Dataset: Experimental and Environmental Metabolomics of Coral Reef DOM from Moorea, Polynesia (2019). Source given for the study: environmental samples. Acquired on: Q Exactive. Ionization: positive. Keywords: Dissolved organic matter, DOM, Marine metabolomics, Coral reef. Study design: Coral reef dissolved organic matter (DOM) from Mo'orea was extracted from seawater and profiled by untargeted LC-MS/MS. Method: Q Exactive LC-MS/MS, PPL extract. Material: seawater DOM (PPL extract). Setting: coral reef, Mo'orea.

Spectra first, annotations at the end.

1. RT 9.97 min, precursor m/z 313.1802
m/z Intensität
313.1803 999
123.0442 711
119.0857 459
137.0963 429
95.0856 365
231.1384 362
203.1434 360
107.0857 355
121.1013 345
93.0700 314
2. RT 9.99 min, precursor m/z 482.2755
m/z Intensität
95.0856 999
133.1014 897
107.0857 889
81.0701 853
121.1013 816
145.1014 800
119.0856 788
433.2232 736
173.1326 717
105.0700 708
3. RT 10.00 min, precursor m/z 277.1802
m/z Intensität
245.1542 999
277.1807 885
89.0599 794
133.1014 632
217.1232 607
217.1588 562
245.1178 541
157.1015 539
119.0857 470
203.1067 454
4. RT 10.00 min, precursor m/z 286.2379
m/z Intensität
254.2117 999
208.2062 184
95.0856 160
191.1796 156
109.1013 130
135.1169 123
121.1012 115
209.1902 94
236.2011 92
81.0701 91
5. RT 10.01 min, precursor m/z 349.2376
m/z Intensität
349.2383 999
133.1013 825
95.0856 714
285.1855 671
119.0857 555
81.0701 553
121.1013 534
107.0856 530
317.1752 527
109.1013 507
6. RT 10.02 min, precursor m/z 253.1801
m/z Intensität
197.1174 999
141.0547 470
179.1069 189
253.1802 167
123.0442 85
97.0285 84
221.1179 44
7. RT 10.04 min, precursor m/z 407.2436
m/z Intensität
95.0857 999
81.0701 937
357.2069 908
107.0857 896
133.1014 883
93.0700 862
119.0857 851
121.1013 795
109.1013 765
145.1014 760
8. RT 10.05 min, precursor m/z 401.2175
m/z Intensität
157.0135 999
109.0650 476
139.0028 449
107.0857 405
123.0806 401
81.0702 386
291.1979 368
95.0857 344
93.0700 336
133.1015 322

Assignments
1 (313.1802): Ion formula C20H25O3+; adduct and structure open. Confidence 1.00.
Peaks: 93.0700: C7H9+ | 95.0856: C7H11+ | 107.0857: C8H11+ | 119.0857: C9H11+ | 121.1013: C9H13+ | 123.0442: C7H7O2+ | 137.0963: C9H13O+ | 203.1434: C14H19O+ | 231.1384: C15H19O2+ (loss of C5H6O) | 313.1803: C20H25O3+ (precursor)
2 (482.2755): Likely formula C25H36O8 ([M+NH4]+, ion C25H40NO8+). Confidence 0.94.
Ranked candidates for C25H36O8 [M+NH4]+: 0.09 fumigatonoid B, CC1C2C(=O)OC(C)(C2O)C23OOCC45CCC(=O)OC(C)(C)C4CCC(C)C5(CC12C)O3 | 0.05 fumigatonoid C, CC1C2C(=O)OC(C)(OC34OCC56CCC(=O)OC(C)(C)C5CCC(C)C6(CC13C)O4)C2O | 0.86 something else
Peaks: 81.0701: C6H9+ | 95.0856: C7H11+ | 105.0700: C8H9+ | 107.0857: C8H11+ | 119.0856: C9H11+ | 121.1013: C9H13+ | 133.1014: C10H13+ | 145.1014: C11H13+ | 173.1326: C13H17+ | 433.2232: C24H33O7+ (loss of CH7NO)
3 (277.1802): Ion formula C17H25O3+; adduct and structure open.
Peaks: 119.0857: C9H11+ | 133.1014: C10H13+ | 157.1015: C12H13+ | 203.1067: C13H15O2+ (loss of C4H10O) | 217.1232: C14H17O2+ (loss of C3H8O) | 217.1588: C15H21O+ (loss of C2H4O2) | 245.1542: C16H21O2+ (loss of CH4O) | 277.1807: C17H25O3+ (precursor)
4 (286.2379): Likely formula C16H31NO3 ([M+H]+, ion C16H32NO3+). Confidence 0.99.
Peaks: 81.0701: C6H9+ | 95.0856: C7H11+ | 109.1013: C8H13+ | 121.1012: C9H13+ | 135.1169: C10H15+ | 191.1796: C14H23+ (loss of C2H9NO3) | 208.2062: C14H26N+ (loss of C2H6O3) | 209.1902: C14H25O+ (loss of C2H7NO2) | 236.2011: C15H26NO+ (loss of CH6O2) | 254.2117: C15H28NO2+ (loss of CH4O)
5 (349.2376): Ion formula C21H33O4+; adduct and structure open.
Peaks: 81.0701: C6H9+ | 95.0856: C7H11+ | 107.0856: C8H11+ | 109.1013: C8H13+ | 119.0857: C9H11+ | 121.1013: C9H13+ | 133.1013: C10H13+ | 285.1855: C19H25O2+ (loss of C2H8O2) | 349.2383: C21H33O4+ (precursor)
6 (253.1801): Likely formula C15H24O3 ([M+H]+, ion C15H25O3+).
Peaks: 97.0285: C5H5O2+ | 123.0442: C7H7O2+ | 141.0547: C7H9O3+ | 179.1069: C11H15O2+ (loss of C4H10O) | 197.1174: C11H17O3+ (loss of C4H8) | 253.1802: C15H25O3+ (precursor)
7 (407.2436): Likely formula C23H34O6 ([M+H]+, ion C23H35O6+). Confidence 0.87.
Peaks: 81.0701: C6H9+ | 93.0700: C7H9+ | 95.0857: C7H11+ | 107.0857: C8H11+ | 109.1013: C8H13+ | 119.0857: C9H11+ | 121.1013: C9H13+ | 133.1014: C10H13+ | 145.1014: C11H13+ | 357.2069: C22H29O4+ (loss of CH6O2)
8 (401.2175): Ion formula C20H33O8+; adduct and structure open. Confidence 0.95.
Peaks: 81.0702: C6H9+ | 93.0700: C7H9+ | 95.0857: C7H11+ | 107.0857: C8H11+ | 109.0650: C7H9O+ | 123.0806: C8H11O+ | 133.1015: C10H13+ | 157.0135: C6H5O5+
